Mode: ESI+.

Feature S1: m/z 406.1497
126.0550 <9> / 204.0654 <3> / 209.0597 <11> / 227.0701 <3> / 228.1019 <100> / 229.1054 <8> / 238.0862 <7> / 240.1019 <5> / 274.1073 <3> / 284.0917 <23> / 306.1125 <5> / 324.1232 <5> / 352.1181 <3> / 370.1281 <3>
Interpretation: C20H24NO8+; most likely C20H23NO8 as [M+H]+. No structure assigned. Estimated probability 0.94. tR 3.6 min.
Peaks:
  324.1232 C19H18NO4+ loss of CH6O4
  306.1125 C19H16NO3+
  284.0917 C16H14NO4+
  240.1019 C15H14NO2+
  238.0862 C15H12NO2+
  228.1019 C14H14NO2+
  209.0597 C14H9O2+
  126.0550 C6H8NO2+

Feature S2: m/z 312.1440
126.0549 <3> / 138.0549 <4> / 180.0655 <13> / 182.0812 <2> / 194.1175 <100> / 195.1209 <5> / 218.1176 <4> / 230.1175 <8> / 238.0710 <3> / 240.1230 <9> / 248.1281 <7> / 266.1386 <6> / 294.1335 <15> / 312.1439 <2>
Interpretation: C15H22NO6+; most likely C15H21NO6 as [M+H]+. No structure assigned. Estimated probability 0.97. tR 3.6 min.
Peaks:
  312.1439 C15H22NO6+ precursor
  294.1335 C15H20NO5+ loss of H2O
  266.1386 C14H20NO4+ loss of CH2O2
  248.1281 C14H18NO3+ loss of CH2O2 + H2O
  240.1230 C12H18NO4+ loss of C3H4O2
  230.1175 C14H16NO2+ loss of CH6O4
  194.1175 C11H16NO2+
  180.0655 C9H10NO3+

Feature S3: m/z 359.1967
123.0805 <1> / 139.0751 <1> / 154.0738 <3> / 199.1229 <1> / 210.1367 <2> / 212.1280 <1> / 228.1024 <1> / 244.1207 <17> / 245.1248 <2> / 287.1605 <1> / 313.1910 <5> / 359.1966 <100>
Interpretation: C20H27N2O4+; most likely C20H26N2O4 as [M+H]+. No structure assigned. Estimated probability 0.92. tR 3.7 min.
Peaks:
  359.1966 C20H27N2O4+ precursor
  313.1910 C19H25N2O2+ loss of CH2O2
  244.1207 C14H16N2O2+•
  228.1024 C14H14NO2+
  212.1280 C11H18NO3+
  210.1367 C11H18N2O2+•
  199.1229 C13H15N2+
  154.0738 C7H10N2O2+•
  123.0805 C8H11O+

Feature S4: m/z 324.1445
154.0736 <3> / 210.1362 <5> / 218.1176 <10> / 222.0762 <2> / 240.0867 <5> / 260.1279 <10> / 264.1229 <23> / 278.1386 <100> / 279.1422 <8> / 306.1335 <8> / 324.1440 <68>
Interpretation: C16H22NO6+; most likely C16H21NO6 as [M+H]+. No structure assigned. Likely class: Carboxylic acids and derivatives. Estimated probability 0.96. tR 3.2 min.
Peaks:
  324.1440 C16H22NO6+ precursor
  306.1335 C16H20NO5+ loss of H2O
  278.1386 C15H20NO4+ loss of CH2O2
  264.1229 C14H18NO4+ loss of C2H4O2
  260.1279 C15H18NO3+ loss of CH2O2 + H2O
  240.0867 C11H14NO5+ loss of C5H8O
  218.1176 C13H16NO2+

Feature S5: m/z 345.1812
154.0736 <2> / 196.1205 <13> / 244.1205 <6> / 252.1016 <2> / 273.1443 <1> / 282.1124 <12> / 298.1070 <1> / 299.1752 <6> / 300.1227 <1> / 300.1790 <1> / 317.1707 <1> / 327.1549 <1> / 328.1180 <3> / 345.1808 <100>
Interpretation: Tentative composition C19H25N2O4+. Estimated probability 0.84. tR 3.2 min.
Peaks:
  345.1808 C19H25N2O4+ precursor
  300.1227 C17H18NO4+ loss of C2H7N
  299.1752 C18H23N2O2+ loss of CH2O2
  282.1124 C17H16NO3+ loss of C2H9NO
  252.1016 C16H14NO2+ loss of C3H11NO2
  244.1205 C14H16N2O2+•
  196.1205 C10H16N2O2+•
  154.0736 C7H10N2O2+•

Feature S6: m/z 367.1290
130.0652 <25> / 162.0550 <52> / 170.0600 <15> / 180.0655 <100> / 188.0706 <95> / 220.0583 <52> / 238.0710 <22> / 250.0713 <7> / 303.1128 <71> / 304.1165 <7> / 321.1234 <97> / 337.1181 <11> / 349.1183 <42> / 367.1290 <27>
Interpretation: C20H19N2O5+; most likely C20H18N2O5 as [M+H]+. No structure assigned. Estimated probability 0.91. tR 3.8 min.
Peaks:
  367.1290 C20H19N2O5+ precursor
  349.1183 C20H17N2O4+ loss of H2O
  337.1181 C19H17N2O4+ loss of CH2O
  321.1234 C19H17N2O3+ loss of CH2O2
  303.1128 C19H15N2O2+ loss of CH2O2 + H2O
  250.0713 C12H12NO5+
  238.0710 C11H12NO5+
  188.0706 C11H10NO2+
  180.0655 C9H10NO3+
  170.0600 C11H8NO+
  162.0550 C9H8NO2+
  130.0652 C9H8N+

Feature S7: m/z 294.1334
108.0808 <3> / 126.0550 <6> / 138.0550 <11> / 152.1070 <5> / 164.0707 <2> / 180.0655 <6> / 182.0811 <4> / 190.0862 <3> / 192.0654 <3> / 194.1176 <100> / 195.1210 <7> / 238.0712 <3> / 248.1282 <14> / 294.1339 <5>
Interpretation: Composition C15H20NO5+; not identified further. Estimated probability 1.00. tR 3.6 min.
Peaks:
  294.1339 C15H20NO5+ precursor
  248.1282 C14H18NO3+ loss of CH2O2
  194.1176 C11H16NO2+
  180.0655 C9H10NO3+
  152.1070 C9H14NO+
  138.0550 C7H8NO2+
  126.0550 C6H8NO2+

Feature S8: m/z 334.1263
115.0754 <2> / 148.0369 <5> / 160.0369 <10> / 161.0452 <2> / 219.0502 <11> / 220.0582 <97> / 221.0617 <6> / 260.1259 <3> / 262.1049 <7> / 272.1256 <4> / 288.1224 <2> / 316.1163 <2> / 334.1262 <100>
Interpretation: C15H21NNaO6+; most likely C15H21NO6 as [M+Na]+. No structure assigned. Estimated probability 0.92. tR 3.6 min.
Peaks:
  334.1262 C15H21NNaO6+ precursor
  272.1256 C14H19NNaO3+ loss of CH2O3
  262.1049 C12H17NNaO4+ loss of C3H4O2
  220.0582 C9H11NNaO4+
  219.0502 C9H10NNaO4+•
  160.0369 C7H7NNaO2+
  148.0369 C6H7NNaO2+

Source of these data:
Organism: Streptomyces sp.
MS platform: Q Exactive
Sample: method: C18 reversed phase, positive mode DDA, Q Exactive; medium: ISP-2 agar; time: 14 days; material: culture extract; extract: methanol
Data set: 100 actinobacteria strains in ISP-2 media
